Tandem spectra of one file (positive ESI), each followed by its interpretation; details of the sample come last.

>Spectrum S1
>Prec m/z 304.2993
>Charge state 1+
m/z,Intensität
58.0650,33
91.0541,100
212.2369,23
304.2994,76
Ion formula C21H38N+; adduct and structure open. Likely class: Benzene and substituted derivatives. It comes off at 191 s. CE 50.
Peak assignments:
m/z 58.0650 C3H8N+
m/z 91.0541 C7H7+
m/z 212.2369 C14H30N+ (C7H8 lost)
m/z 304.2994 C21H38N+ (precursor)

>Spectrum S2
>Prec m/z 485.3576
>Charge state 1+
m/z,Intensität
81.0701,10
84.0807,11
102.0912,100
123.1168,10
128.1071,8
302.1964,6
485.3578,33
Ion formula C26H49N2O6+; adduct and structure open. Likely class: Piperidines. It comes off at 191 s. CE 50.
Peak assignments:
m/z 81.0701 C6H9+
m/z 84.0807 C5H10N+
m/z 102.0912 C5H12NO+
m/z 123.1168 C9H15+
m/z 128.1071 C7H14NO+
m/z 302.1964 C15H28NO5+
m/z 485.3578 C26H49N2O6+ (precursor)

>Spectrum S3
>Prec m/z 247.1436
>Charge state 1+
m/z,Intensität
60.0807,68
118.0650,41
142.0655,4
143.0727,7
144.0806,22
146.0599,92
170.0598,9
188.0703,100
Neutral formula C14H18N2O2 ([M+H]+); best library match Hypaphorine, SMILES C(c1c[nH]c2ccccc12)C(C(=O)[O-])[N+](C)(C)C. Belongs to Organic acids and derivatives / Carboxylic acids and derivatives. It comes off at 192 s. CE 50.
Peak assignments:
m/z 60.0807 C3H10N+ protonated trimethylamine
m/z 118.0650 C8H8N+ (*c1c[nH]c2ccccc12)
m/z 142.0655 C10H8N+
m/z 144.0806 C10H10N+
m/z 146.0599 C9H8NO+
m/z 170.0598 C11H8NO+ (C3H11NO lost)
m/z 188.0703 C11H10NO2+ (C3H9N lost)

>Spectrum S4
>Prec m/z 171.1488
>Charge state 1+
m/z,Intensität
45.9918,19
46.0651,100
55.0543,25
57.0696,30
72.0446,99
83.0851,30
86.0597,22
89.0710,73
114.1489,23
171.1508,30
[M+H]+ of C9H18N2O: 3-Cyclohexyl-1,1-dimethylurea, CN(C)C(=O)NC1CCCCC1. Likely class: Organic carbonic acids and derivatives. It comes off at 192 s. CE 50.
Peak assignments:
m/z 46.0651 C2H8N+
m/z 55.0543 C4H7+
m/z 57.0696 C4H9+
m/z 72.0446 C3H6NO+ (C6H13N lost)
m/z 83.0851 C6H11+ (*C1CCCCC1)
m/z 86.0597 C4H8NO+ (C5H11N lost)
m/z 89.0710 C3H9N2O+ (C6H10 lost)
m/z 171.1508 C9H19N2O+ (precursor)
Structure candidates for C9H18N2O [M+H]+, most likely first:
3-Cyclohexyl-1,1-dimethylurea, CN(C)C(=O)NC1CCCCC1 (0.90)
none of these (0.10)

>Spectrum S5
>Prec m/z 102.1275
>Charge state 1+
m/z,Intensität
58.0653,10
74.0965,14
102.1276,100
Likely formula C6H15N ([M+H]+, ion C6H16N+). Likely class: Organonitrogen compounds. It comes off at 192 s. CE 50.
Peak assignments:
m/z 58.0653 C3H8N+ (C3H8 lost)
m/z 74.0965 C4H12N+ (C2H4 lost)
m/z 102.1276 C6H16N+ (precursor)
Structure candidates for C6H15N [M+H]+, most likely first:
Triethylamine, CCN(CC)CC (0.45)
none of these (0.55)

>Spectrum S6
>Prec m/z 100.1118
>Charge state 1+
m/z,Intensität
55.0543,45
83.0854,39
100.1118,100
Ion formula C6H14N+; adduct and structure open. It comes off at 192 s. CE 50.
Peak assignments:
m/z 55.0543 C4H7+ (C2H7N lost)
m/z 83.0854 C6H11+ (NH3 lost)
m/z 100.1118 C6H14N+ (precursor)

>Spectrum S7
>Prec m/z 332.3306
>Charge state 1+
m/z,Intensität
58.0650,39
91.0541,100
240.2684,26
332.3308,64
Benzyl-dimethyl-tetradecylammonium, CCCCCCCCCCCCCC[N+](C)(C)Cc1ccccc1 or a close isomer (C23H42N, [M]+). Likely class: Benzene and substituted derivatives. It comes off at 193 s. CE 50.
Peak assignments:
m/z 58.0650 C3H8N+
m/z 91.0541 C7H7+
m/z 240.2684 C16H34N+ (C7H8 lost)
m/z 332.3308 C23H42N+ (precursor)
Structure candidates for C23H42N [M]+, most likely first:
Benzyl-dimethyl-tetradecylammonium, CCCCCCCCCCCCCC[N+](C)(C)Cc1ccccc1 (0.97)
none of these (0.03)

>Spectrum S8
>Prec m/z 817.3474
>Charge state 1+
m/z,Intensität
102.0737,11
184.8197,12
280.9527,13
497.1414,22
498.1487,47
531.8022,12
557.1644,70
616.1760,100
Not annotated. It comes off at 194 s. CE 50.

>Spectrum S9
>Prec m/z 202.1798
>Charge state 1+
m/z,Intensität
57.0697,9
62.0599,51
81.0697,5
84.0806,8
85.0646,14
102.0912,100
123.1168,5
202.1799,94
Putatively 4-Hydroxy-1-(2-hydroxyethyl)-2,2,6,6-tetramethylpiperidine (C11H23NO2, [M+H]+): CC1(C)CC(O)CC(C)(C)N1CCO. It comes off at 194 s. CE 50.
Peak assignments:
m/z 57.0697 C4H9+
m/z 62.0599 C2H8NO+
m/z 81.0697 C6H9+
m/z 84.0806 C5H10N+ tetrahydropyridinium (piperidine type)
m/z 85.0646 C5H9O+
m/z 102.0912 C5H12NO+
m/z 123.1168 C9H15+ (C2H9NO2 lost)
m/z 202.1799 C11H24NO2+ (precursor)

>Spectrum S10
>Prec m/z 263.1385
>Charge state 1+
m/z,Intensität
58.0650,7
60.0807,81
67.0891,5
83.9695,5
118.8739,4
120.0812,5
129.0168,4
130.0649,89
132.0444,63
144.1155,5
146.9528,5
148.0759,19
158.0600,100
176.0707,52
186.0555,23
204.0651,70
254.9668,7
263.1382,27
Ion formula C14H19N2O3+; adduct and structure open. It comes off at 194 s. CE 50.
Peak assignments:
m/z 58.0650 C3H8N+
m/z 60.0807 C3H10N+
m/z 120.0812 C8H10N+
m/z 130.0649 C9H8N+
m/z 132.0444 C8H6NO+
m/z 148.0759 C9H10NO+
m/z 158.0600 C10H8NO+
m/z 176.0707 C10H10NO2+ (C4H9NO lost)
m/z 186.0555 C11H8NO2+ (C3H11NO lost)
m/z 204.0651 C11H10NO3+ (C3H9N lost)
m/z 263.1382 C14H19N2O3+ (precursor)

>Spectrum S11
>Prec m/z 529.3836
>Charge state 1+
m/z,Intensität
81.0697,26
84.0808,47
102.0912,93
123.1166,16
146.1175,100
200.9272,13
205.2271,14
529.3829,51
Ion formula C28H53N2O7+; adduct and structure open. It comes off at 195 s. CE 50.
Peak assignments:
m/z 81.0697 C6H9+
m/z 84.0808 C5H10N+
m/z 102.0912 C5H12NO+
m/z 123.1166 C9H15+
m/z 146.1175 C7H16NO2+
m/z 529.3829 C28H53N2O7+ (precursor)

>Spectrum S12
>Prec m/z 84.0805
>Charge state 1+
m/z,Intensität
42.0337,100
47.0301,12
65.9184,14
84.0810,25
Ion formula C5H10N+; adduct and structure open. Possibly formed in the source. It comes off at 195 s. CE 50.
Peak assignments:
m/z 42.0337 C2H4N+ (C3H6 lost)
m/z 84.0810 C5H10N+ (precursor)

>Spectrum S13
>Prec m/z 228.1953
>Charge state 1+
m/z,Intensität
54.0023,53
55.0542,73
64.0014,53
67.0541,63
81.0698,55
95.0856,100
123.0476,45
Ion formula C13H26NO2+; adduct and structure open. It comes off at 195 s. CE 50.
Peak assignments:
m/z 55.0542 C4H7+
m/z 67.0541 C5H7+
m/z 81.0698 C6H9+
m/z 95.0856 C7H11+

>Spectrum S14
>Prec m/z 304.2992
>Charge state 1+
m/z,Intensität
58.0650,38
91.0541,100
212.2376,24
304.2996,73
Ion formula C21H38N+; adduct and structure open. Likely class: Benzene and substituted derivatives. It comes off at 195 s. CE 50.
Peak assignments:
m/z 58.0650 C3H8N+
m/z 91.0541 C7H7+
m/z 212.2376 C14H30N+ (C7H8 lost)
m/z 304.2996 C21H38N+ (precursor)

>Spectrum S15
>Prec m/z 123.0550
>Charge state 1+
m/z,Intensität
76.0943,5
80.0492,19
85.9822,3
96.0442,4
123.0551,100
Likely formula C6H6N2O ([M+H]+, ion C6H7N2O+). It comes off at 196 s. CE 50.
Peak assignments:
m/z 80.0492 C5H6N+ (HNCO lost)
m/z 96.0442 C5H6NO+ (HCN lost)
m/z 123.0551 C6H7N2O+ (precursor)
Structure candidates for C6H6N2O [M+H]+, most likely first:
Nicotinamide, NC(=O)c1cccnc1 (0.30)
Isonicotinamide, NC(=O)c1ccncc1 (0.29)
none of these (0.41)

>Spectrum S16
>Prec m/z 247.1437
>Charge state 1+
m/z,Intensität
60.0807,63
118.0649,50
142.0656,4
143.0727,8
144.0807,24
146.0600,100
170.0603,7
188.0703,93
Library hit: Hypaphorine; C14H18N2O2; [M+H]+; C[N+](C)(C)C(Cc1c[nH]c2ccccc12)C(=O)[O-]. Belongs to Organic acids and derivatives > Carboxylic acids and derivatives. It comes off at 196 s. CE 50.
Peak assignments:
m/z 60.0807 C3H10N+ protonated trimethylamine
m/z 118.0649 C8H8N+ (*c1c[nH]c2ccccc12)
m/z 142.0656 C10H8N+
m/z 144.0807 C10H10N+
m/z 146.0600 C9H8NO+
m/z 170.0603 C11H8NO+ (C3H11NO lost)
m/z 188.0703 C11H10NO2+ (C3H9N lost)

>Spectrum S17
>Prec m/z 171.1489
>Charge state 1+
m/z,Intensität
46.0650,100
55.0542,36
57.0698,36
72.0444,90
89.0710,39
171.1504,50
Likely formula C9H18N2O ([M+H]+, ion C9H19N2O+). Likely class: Organic carbonic acids and derivatives. It comes off at 196 s. CE 50.
Peak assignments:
m/z 46.0650 C2H8N+
m/z 55.0542 C4H7+
m/z 57.0698 C4H9+
m/z 72.0444 C3H6NO+ (C6H13N lost)
m/z 89.0710 C3H9N2O+ (C6H10 lost)
m/z 171.1504 C9H19N2O+ (precursor)
Structure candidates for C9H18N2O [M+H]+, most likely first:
3-Cyclohexyl-1,1-dimethylurea, CN(C)C(=O)NC1CCCCC1 (0.15)
none of these (0.85)

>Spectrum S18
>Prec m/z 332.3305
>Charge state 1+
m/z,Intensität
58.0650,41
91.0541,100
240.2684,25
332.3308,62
Benzyl-dimethyl-tetradecylammonium, CCCCCCCCCCCCCC[N+](C)(C)Cc1ccccc1 or a close isomer (C23H42N, [M]+). Likely class: Benzene and substituted derivatives. It comes off at 197 s. CE 50.
Peak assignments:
m/z 58.0650 C3H8N+
m/z 91.0541 C7H7+
m/z 240.2684 C16H34N+ (C7H8 lost)
m/z 332.3308 C23H42N+ (precursor)
Structure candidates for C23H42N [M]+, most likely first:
Benzyl-dimethyl-tetradecylammonium, CCCCCCCCCCCCCC[N+](C)(C)Cc1ccccc1 (0.97)
none of these (0.03)

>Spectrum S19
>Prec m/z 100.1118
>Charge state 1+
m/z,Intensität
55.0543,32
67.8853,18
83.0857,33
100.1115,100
Ion formula C6H14N+; adduct and structure open. It comes off at 198 s. CE 50.
Peak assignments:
m/z 55.0543 C4H7+ (C2H7N lost)
m/z 83.0857 C6H11+ (NH3 lost)
m/z 100.1115 C6H14N+ (precursor)

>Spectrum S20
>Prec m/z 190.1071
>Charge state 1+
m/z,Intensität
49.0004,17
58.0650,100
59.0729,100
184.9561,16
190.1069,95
Ion formula C8H16NO4+; adduct and structure open. It comes off at 198 s. CE 50.
Peak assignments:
m/z 58.0650 C3H8N+
m/z 190.1069 C8H16NO4+ (precursor)

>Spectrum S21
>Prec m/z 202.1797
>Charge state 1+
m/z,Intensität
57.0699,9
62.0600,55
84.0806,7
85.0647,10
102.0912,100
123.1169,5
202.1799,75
Level 2: 4-Hydroxy-1-(2-hydroxyethyl)-2,2,6,6-tetramethylpiperidine | C11H23NO2 | [M+H]+ | C1(O)CC(C)(C)N(CCO)C(C)(C)C1. It comes off at 199 s. CE 50.
Peak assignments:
m/z 57.0699 C4H9+
m/z 62.0600 C2H8NO+
m/z 84.0806 C5H10N+ tetrahydropyridinium (piperidine type)
m/z 85.0647 C5H9O+
m/z 102.0912 C5H12NO+
m/z 123.1169 C9H15+ (C2H9NO2 lost)
m/z 202.1799 C11H24NO2+ (precursor)

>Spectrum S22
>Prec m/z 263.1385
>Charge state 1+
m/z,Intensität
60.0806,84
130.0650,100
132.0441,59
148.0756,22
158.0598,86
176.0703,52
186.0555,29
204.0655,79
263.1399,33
Ion formula C14H19N2O3+; adduct and structure open. It comes off at 199 s. CE 50.
Peak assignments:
m/z 60.0806 C3H10N+
m/z 130.0650 C9H8N+
m/z 132.0441 C8H6NO+
m/z 148.0756 C9H10NO+
m/z 158.0598 C10H8NO+
m/z 176.0703 C10H10NO2+ (C4H9NO lost)
m/z 186.0555 C11H8NO2+ (C3H11NO lost)
m/z 204.0655 C11H10NO3+ (C3H9N lost)
m/z 263.1399 C14H19N2O3+ (precursor)

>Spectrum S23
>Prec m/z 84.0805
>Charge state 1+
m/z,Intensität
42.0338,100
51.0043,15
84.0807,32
Ion formula C5H10N+; adduct and structure open. Possibly formed in the source. It comes off at 199 s. CE 50.
Peak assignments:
m/z 42.0338 C2H4N+ (C3H6 lost)
m/z 84.0807 C5H10N+ (precursor)

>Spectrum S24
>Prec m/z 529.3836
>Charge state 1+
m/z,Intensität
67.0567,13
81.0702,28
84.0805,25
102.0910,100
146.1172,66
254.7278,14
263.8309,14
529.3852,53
Ion formula C28H53N2O7+; adduct and structure open. It comes off at 199 s. CE 50.
Peak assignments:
m/z 81.0702 C6H9+
m/z 84.0805 C5H10N+
m/z 102.0910 C5H12NO+
m/z 146.1172 C7H16NO2+
m/z 529.3852 C28H53N2O7+ (precursor)

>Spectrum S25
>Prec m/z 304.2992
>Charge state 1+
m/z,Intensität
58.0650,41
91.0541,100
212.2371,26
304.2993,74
Benzododecinium, CCCCCCCCCCCC[N+](C)(C)Cc1ccccc1 or a close isomer (C21H38N, [M]+). Likely class: Benzene and substituted derivatives. It comes off at 200 s. CE 50.
Peak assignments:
m/z 58.0650 C3H8N+
m/z 91.0541 C7H7+
m/z 212.2371 C14H30N+ (C7H8 lost)
m/z 304.2993 C21H38N+ (precursor)
Structure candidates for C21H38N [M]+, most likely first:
Benzododecinium, CCCCCCCCCCCC[N+](C)(C)Cc1ccccc1 (0.97)
none of these (0.03)

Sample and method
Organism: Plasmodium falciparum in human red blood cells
MS platform: Thermo Orbitrap Exploris 240
Strain: PfD7-GFP
Health: infected
Time: 8 h
Treatment: vehicle (DMSO)
Material: red blood cells
Run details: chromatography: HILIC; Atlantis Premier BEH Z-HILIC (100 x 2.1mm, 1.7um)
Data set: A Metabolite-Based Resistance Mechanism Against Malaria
